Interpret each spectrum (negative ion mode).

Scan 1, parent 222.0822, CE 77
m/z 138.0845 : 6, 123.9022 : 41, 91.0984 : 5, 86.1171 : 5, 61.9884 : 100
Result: Not annotated. RT = 5.2 min

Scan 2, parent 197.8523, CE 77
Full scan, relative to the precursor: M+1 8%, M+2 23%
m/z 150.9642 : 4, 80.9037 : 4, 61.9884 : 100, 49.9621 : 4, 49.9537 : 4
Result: Unknown. RT = 5.2 min

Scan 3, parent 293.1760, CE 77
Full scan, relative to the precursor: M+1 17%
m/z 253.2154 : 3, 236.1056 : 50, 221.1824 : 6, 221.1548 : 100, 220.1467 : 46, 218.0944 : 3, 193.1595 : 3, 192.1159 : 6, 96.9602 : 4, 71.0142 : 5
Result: Unknown. RT = 5.2 min

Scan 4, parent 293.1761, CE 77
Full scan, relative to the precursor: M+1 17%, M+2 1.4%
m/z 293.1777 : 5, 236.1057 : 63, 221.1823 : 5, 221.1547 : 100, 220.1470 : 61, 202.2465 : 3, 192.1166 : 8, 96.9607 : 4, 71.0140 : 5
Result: Unknown. RT = 5.2 min

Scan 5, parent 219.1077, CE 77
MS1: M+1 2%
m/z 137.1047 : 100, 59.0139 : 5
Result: Unassigned. RT = 5.2 min

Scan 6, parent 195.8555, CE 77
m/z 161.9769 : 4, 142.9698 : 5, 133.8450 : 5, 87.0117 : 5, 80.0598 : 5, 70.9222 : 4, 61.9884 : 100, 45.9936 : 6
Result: No confident match or formula. RT = 5.2 min

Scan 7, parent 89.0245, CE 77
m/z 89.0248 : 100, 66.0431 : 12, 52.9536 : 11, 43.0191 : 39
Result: The ion is C3H5O3-. RT = 5.3 min.
Peak formulas, by exact mass: 43.0191: C2H3O- loss of CH2O2 | 89.0248: C3H5O3- precursor

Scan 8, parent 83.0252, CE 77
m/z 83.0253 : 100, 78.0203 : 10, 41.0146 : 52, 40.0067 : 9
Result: C3H3N2O-; most likely C3H4N2O as [M-H]-. No structure assigned. RT = 5.3 min.
Possible structures for C3H4N2O [M-H]- (probability): N-cyanoacetamide, CC(=O)NC#N 43% | other 57%

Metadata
Source: Escherichia coli
Acquired on: Thermo Orbitrap Exploris 240
Preparation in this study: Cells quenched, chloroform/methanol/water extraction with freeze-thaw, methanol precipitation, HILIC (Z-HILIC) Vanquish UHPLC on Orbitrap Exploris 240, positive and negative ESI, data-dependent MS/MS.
Strain: clinical isolate
Time: 4 h
Dose: 4x MIC
Material: bacterial cell pellet
Project: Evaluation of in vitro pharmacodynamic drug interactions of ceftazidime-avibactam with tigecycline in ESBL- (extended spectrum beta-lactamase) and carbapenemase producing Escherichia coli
